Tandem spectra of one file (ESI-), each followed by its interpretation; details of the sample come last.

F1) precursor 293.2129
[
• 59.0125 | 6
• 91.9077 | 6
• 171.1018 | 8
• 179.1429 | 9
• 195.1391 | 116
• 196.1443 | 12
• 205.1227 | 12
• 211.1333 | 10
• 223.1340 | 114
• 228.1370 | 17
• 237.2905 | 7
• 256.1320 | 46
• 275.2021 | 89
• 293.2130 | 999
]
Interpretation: Lipid FA 18:3;O (C18H30O3, [M-H]-), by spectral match. Class: fatty acid. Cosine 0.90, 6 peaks. Energy setting: 27.5.
Peak formulas, by exact mass: m/z 195.1391 C12H19O2- loss of C6H10O; m/z 223.1340 C13H19O3- loss of C5H10; m/z 275.2021 C18H27O2- loss of H2O; m/z 293.2130 C18H29O3- precursor

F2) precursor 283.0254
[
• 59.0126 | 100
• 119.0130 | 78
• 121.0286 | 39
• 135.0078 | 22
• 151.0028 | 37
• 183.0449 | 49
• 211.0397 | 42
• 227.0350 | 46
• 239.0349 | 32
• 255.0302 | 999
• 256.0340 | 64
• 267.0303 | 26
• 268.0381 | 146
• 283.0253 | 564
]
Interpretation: Likely formula C15H8O6 ([M-H]-, ion C15H7O6-). Estimated probability 0.99. Energy setting: 27.5.
Peak formulas, by exact mass: m/z 183.0449 C12H7O2- loss of C3O4; m/z 211.0397 C13H7O3- loss of C2O3; m/z 227.0350 C13H7O4- loss of C2O2; m/z 283.0253 C15H7O6- precursor
Chance of each structure for C15H8O6 [M-H]-: dehydrokaempferol, O=c1c(O)c(-c2c#cc(O)cc2)oc2cc(O)cc(O)c12 11%; O=C1C=CC(c2oc3cc(O)ccc3c(=O)c2O)=CC1=O 7%; something else 82%

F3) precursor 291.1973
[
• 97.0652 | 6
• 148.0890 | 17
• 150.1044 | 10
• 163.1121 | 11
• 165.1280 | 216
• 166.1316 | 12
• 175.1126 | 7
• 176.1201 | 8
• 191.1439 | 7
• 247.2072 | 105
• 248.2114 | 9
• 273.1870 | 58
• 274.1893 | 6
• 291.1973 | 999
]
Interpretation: Ion formula C18H27O3-; adduct and structure open. Class: Fatty Acyls. Estimated probability 1.00. Energy setting: 27.5.
Peak formulas, by exact mass: m/z 163.1121 C11H15O- loss of C7H12O2; m/z 165.1280 C11H17O- loss of C7H10O2; m/z 247.2072 C17H27O- loss of CO2; m/z 273.1870 C18H25O2- loss of H2O; m/z 291.1973 C18H27O3- precursor

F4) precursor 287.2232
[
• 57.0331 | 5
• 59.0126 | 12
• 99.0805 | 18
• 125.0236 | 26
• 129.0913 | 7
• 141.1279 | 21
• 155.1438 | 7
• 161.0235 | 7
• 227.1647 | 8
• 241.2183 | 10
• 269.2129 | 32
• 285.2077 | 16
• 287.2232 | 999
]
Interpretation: Ion formula C16H31O4-; adduct and structure open. Class: Fatty Acyls. Estimated probability 1.00. Energy setting: 27.5.
Peak formulas, by exact mass: m/z 129.0913 C7H13O2- loss of C9H18O2; m/z 141.1279 C9H17O- loss of C7H14O3; m/z 155.1438 C10H19O- loss of C6H12O3; m/z 227.1647 C13H23O3- loss of C3H8O; m/z 241.2183 C15H29O2- loss of CH2O2; m/z 269.2129 C16H29O3- loss of H2O; m/z 287.2232 C16H31O4- precursor

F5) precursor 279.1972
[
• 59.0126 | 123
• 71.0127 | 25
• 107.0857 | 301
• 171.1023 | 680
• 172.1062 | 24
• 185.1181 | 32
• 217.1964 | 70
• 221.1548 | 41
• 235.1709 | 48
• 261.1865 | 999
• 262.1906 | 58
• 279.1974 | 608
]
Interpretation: Ion formula C17H27O3-; adduct and structure open. Class: Fatty Acyls. Estimated probability 1.00. Energy setting: 27.5.
Peak formulas, by exact mass: m/z 107.0857 C8H11- loss of C9H16O3; m/z 171.1023 C9H15O3- loss of C8H12; m/z 217.1964 C16H25- loss of CH2O3; m/z 221.1548 C14H21O2- loss of C3H6O; m/z 235.1709 C15H23O2- loss of C2H4O; m/z 261.1865 C17H25O2- loss of H2O; m/z 279.1974 C17H27O3- precursor

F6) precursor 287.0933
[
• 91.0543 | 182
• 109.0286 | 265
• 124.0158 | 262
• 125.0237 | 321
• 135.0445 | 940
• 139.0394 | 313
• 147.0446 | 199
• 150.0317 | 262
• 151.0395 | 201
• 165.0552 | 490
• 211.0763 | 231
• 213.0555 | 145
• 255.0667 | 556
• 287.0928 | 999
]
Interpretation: Ion formula C16H15O5-; adduct and structure open. Class: Isoflavonoids. Estimated probability 1.00. Energy setting: 27.5.
Peak formulas, by exact mass: m/z 109.0286 C6H5O2- loss of C10H10O3; m/z 124.0158 C6H4O3-•; m/z 125.0237 C6H5O3- loss of C10H10O2; m/z 135.0445 C8H7O2- loss of C8H8O3; m/z 139.0394 C7H7O3- loss of C9H8O2; m/z 147.0446 C9H7O2- loss of C7H8O3; m/z 150.0317 C8H6O3-•; m/z 151.0395 C8H7O3- loss of C8H8O2; m/z 165.0552 C9H9O3- loss of C7H6O2; m/z 211.0763 C14H11O2- loss of C2H4O3; m/z 213.0555 C13H9O3- loss of C3H6O2; m/z 255.0667 C15H11O4- loss of CH4O; m/z 287.0928 C16H15O5- precursor

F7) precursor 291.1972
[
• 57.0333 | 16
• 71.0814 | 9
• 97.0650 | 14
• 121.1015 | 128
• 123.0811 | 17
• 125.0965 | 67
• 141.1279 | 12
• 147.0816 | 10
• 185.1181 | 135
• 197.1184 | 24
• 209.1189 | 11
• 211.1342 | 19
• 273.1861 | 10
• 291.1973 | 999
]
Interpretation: Ion formula C18H27O3-; adduct and structure open. Class: Fatty Acyls. Estimated probability 1.00. Energy setting: 27.5.
Peak formulas, by exact mass: m/z 97.0650 C6H9O- loss of C12H18O2; m/z 121.1015 C9H13- loss of C9H14O3; m/z 123.0811 C8H11O- loss of C10H16O2; m/z 125.0965 C8H13O- loss of C10H14O2; m/z 141.1279 C9H17O- loss of C9H10O2; m/z 147.0816 C10H11O- loss of C8H16O2; m/z 185.1181 C10H17O3- loss of C8H10; m/z 197.1184 C11H17O3- loss of C7H10; m/z 209.1189 C12H17O3- loss of C6H10; m/z 211.1342 C12H19O3- loss of C6H8; m/z 273.1861 C18H25O2- loss of H2O; m/z 291.1973 C18H27O3- precursor

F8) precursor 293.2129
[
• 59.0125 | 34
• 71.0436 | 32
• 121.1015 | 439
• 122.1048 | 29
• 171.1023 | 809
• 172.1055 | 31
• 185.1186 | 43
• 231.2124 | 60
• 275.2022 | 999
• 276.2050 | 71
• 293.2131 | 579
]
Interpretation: C18H30O3, seen as [M-H]-: FA 18:3;O. Belongs to fatty acid. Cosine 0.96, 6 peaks. Energy setting: 27.5.
Peak formulas, by exact mass: m/z 121.1015 C9H13- loss of C9H16O3; m/z 171.1023 C9H15O3- loss of C9H14; m/z 185.1186 C10H17O3- loss of C8H12; m/z 231.2124 C17H27- loss of CH2O3; m/z 275.2022 C18H27O2- loss of H2O; m/z 293.2131 C18H29O3- precursor

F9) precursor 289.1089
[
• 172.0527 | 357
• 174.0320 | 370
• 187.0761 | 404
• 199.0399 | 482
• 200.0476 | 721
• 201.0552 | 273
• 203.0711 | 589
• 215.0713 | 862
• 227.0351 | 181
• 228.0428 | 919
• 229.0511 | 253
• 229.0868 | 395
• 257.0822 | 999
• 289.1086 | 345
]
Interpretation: Ion formula C16H17O5-; adduct and structure open. Estimated probability 1.00. Energy setting: 27.5.
Peak formulas, by exact mass: m/z 172.0527 C11H8O2-•; m/z 174.0320 C10H6O3-•; m/z 187.0761 C12H11O2- loss of C4H6O3; m/z 199.0399 C12H7O3- loss of C4H10O2; m/z 200.0476 C12H8O3-•; m/z 201.0552 C12H9O3- loss of C4H8O2; m/z 203.0711 C12H11O3- loss of C4H6O2; m/z 215.0713 C13H11O3- loss of C3H6O2; m/z 227.0351 C13H7O4- loss of C3H10O; m/z 228.0428 C13H8O4-•; m/z 229.0511 C13H9O4- loss of C3H8O; m/z 229.0868 C14H13O3- loss of C2H4O2; m/z 257.0822 C15H13O4- loss of CH4O; m/z 289.1086 C16H17O5- precursor

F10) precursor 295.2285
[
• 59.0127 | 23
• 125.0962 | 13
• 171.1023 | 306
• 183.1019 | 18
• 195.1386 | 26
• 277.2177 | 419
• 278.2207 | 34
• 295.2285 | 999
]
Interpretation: Lipid FA 18:2;O (C18H32O3, [M-H]-), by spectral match. (fatty acid). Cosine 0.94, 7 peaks. Energy setting: 27.5.
Peak formulas, by exact mass: m/z 171.1023 C9H15O3- loss of C9H16; m/z 277.2177 C18H29O2- loss of H2O; m/z 295.2285 C18H31O3- precursor

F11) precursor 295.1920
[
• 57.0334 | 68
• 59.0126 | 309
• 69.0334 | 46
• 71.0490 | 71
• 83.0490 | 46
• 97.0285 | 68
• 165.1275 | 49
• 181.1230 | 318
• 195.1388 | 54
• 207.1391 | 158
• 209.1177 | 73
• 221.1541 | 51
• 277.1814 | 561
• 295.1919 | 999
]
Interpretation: Ion formula C17H27O4-; adduct and structure open. Estimated probability 0.91. Energy setting: 27.5.
Peak formulas, by exact mass: m/z 181.1230 C11H17O2- loss of C6H10O2; m/z 195.1388 C12H19O2- loss of C5H8O2; m/z 207.1391 C13H19O2- loss of C4H8O2; m/z 209.1177 C12H17O3- loss of C5H10O; m/z 221.1541 C14H21O2- loss of C3H6O2; m/z 277.1814 C17H25O3- loss of H2O; m/z 295.1919 C17H27O4- precursor

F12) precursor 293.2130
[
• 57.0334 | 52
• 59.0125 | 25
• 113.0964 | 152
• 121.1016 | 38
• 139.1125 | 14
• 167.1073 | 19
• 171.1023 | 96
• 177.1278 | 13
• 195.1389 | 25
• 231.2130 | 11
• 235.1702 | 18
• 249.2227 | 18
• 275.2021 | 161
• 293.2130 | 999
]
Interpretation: Ion formula C18H29O3-; adduct and structure open. Class: Fatty Acyls. Estimated probability 1.00. Energy setting: 27.5.
Peak formulas, by exact mass: m/z 113.0964 C7H13O- loss of C11H16O2; m/z 121.1016 C9H13- loss of C9H16O3; m/z 139.1125 C9H15O- loss of C9H14O2; m/z 167.1073 C10H15O2- loss of C8H14O; m/z 171.1023 C9H15O3- loss of C9H14; m/z 177.1278 C12H17O- loss of C6H12O2; m/z 195.1389 C12H19O2- loss of C6H10O; m/z 235.1702 C15H23O2- loss of C3H6O; m/z 249.2227 C17H29O- loss of CO2; m/z 275.2021 C18H27O2- loss of H2O; m/z 293.2130 C18H29O3- precursor

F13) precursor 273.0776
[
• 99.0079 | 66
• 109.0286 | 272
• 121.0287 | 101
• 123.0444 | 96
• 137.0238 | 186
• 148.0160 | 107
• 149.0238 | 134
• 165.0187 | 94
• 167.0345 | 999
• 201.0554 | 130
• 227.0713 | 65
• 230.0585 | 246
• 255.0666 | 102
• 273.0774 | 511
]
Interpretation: Ion formula C15H13O5-; adduct and structure open. Estimated probability 1.00. Energy setting: 27.5.
Peak formulas, by exact mass: m/z 109.0286 C6H5O2- loss of C9H8O3; m/z 121.0287 C7H5O2- loss of C8H8O3; m/z 123.0444 C7H7O2- loss of C8H6O3; m/z 137.0238 C7H5O3- loss of C8H8O2; m/z 149.0238 C8H5O3- loss of C7H8O2; m/z 165.0187 C8H5O4- loss of C7H8O; m/z 167.0345 C8H7O4- loss of C7H6O; m/z 201.0554 C12H9O3- loss of C3H4O2; m/z 227.0713 C14H11O3- loss of CH2O2; m/z 230.0585 C13H10O4-•; m/z 255.0666 C15H11O4- loss of H2O; m/z 273.0774 C15H13O5- precursor

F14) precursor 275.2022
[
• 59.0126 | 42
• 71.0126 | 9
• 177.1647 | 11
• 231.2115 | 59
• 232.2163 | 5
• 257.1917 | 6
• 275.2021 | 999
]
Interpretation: Ion formula C18H27O2-; adduct and structure open. Class: Fatty Acyls. Estimated probability 1.00. Energy setting: 27.5.
Peak formulas, by exact mass: m/z 177.1647 C13H21- loss of C5H6O2; m/z 231.2115 C17H27- loss of CO2; m/z 257.1917 C18H25O- loss of H2O; m/z 275.2021 C18H27O2- precursor

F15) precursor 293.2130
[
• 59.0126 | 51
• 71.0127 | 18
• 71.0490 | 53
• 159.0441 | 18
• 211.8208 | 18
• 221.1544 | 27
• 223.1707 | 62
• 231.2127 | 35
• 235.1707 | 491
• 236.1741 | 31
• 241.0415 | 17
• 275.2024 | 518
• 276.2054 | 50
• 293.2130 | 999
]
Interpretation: Ion formula C18H29O3-; adduct and structure open. Class: Fatty Acyls. Estimated probability 1.00. Energy setting: 27.5.
Peak formulas, by exact mass: m/z 221.1544 C14H21O2- loss of C4H8O; m/z 223.1707 C14H23O2- loss of C4H6O; m/z 231.2127 C17H27- loss of CH2O3; m/z 235.1707 C15H23O2- loss of C3H6O; m/z 275.2024 C18H27O2- loss of H2O; m/z 293.2130 C18H29O3- precursor

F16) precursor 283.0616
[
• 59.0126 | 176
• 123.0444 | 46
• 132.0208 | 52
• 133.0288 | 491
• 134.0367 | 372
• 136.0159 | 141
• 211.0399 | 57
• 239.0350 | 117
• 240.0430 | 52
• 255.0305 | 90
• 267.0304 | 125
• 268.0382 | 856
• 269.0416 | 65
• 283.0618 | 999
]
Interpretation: Likely formula C16H12O5 ([M-H]-, ion C16H11O5-). Estimated probability 0.99. Energy setting: 27.5.
Peak formulas, by exact mass: m/z 133.0288 C8H5O2- loss of C8H6O3; m/z 134.0367 C8H6O2-•; m/z 136.0159 C7H4O3-•; m/z 211.0399 C13H7O3- loss of C3H4O2; m/z 268.0382 C15H8O5-•; m/z 283.0618 C16H11O5- precursor

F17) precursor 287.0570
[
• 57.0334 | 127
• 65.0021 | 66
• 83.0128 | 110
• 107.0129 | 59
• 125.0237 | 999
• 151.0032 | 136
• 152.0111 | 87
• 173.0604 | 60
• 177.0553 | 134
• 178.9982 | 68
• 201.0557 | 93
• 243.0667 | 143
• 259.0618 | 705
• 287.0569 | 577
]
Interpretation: [M-H]- of Dihydrokaempferol (C15H12O6); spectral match. Oc1cc(O)cc2c1C(=O)C(O)C(c1ccc(O)cc1)O2 Could also be Maesopsin (O=C1c2c(O)cc(O)cc2OC1(O)Cc1ccc(O)cc1). Class: Phenylpropanoids and polyketides / Flavonoids. Energy setting: 27.5.
Peak formulas, by exact mass: m/z 125.0237 C6H5O3- loss of C9H6O3; m/z 173.0604 C11H9O2- loss of C4H2O4; m/z 201.0557 C12H9O3- loss of C3H2O3; m/z 243.0667 C14H11O4- loss of CO2; m/z 259.0618 C14H11O5- loss of CO; m/z 287.0569 C15H11O6- precursor

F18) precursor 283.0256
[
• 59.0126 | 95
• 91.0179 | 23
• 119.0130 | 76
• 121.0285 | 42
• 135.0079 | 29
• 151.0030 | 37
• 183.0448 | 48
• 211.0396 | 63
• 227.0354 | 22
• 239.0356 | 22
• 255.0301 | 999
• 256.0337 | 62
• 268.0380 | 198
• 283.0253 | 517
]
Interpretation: Likely formula C15H8O6 ([M-H]-, ion C15H7O6-). Estimated probability 0.99. Energy setting: 27.5.
Peak formulas, by exact mass: m/z 183.0448 C12H7O2- loss of C3O4; m/z 211.0396 C13H7O3- loss of C2O3; m/z 283.0253 C15H7O6- precursor
Chance of each structure for C15H8O6 [M-H]-: dehydrokaempferol, O=c1c(O)c(-c2c#cc(O)cc2)oc2cc(O)cc(O)c12 11%; O=C1C=CC(c2oc3cc(O)ccc3c(=O)c2O)=CC1=O 7%; something else 82%

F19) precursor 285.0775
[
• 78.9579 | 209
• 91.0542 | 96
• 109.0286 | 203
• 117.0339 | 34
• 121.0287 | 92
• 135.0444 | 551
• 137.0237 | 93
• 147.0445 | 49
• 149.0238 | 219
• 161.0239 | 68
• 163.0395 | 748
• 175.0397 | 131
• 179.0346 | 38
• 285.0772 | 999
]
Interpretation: Ion formula C16H13O5-; adduct and structure open. Estimated probability 1.00. Energy setting: 27.5.
Peak formulas, by exact mass: m/z 117.0339 C8H5O- loss of C8H8O4; m/z 121.0287 C7H5O2- loss of C9H8O3; m/z 135.0444 C8H7O2- loss of C8H6O3; m/z 137.0237 C7H5O3- loss of C9H8O2; m/z 147.0445 C9H7O2- loss of C7H6O3; m/z 149.0238 C8H5O3- loss of C8H8O2; m/z 161.0239 C9H5O3- loss of C7H8O2; m/z 163.0395 C9H7O3- loss of C7H6O2; m/z 175.0397 C10H7O3- loss of C6H6O2; m/z 179.0346 C9H7O4- loss of C7H6O; m/z 285.0772 C16H13O5- precursor

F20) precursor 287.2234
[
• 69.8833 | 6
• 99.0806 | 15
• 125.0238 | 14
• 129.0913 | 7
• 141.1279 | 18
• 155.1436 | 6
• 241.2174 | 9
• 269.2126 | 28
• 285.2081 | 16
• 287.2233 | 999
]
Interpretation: Ion formula C16H31O4-; adduct and structure open. Class: Fatty Acyls. Estimated probability 1.00. Energy setting: 27.5.
Peak formulas, by exact mass: m/z 129.0913 C7H13O2- loss of C9H18O2; m/z 141.1279 C9H17O- loss of C7H14O3; m/z 155.1436 C10H19O- loss of C6H12O3; m/z 241.2174 C15H29O2- loss of CH2O2; m/z 269.2126 C16H29O3- loss of H2O; m/z 287.2233 C16H31O4- precursor

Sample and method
Organism listed for the study: Ormosia hosiei
Acquired on: Q Exactive
Project: Reference metabolome of Ormosia hosiei, several tissues, redundant spectra removed
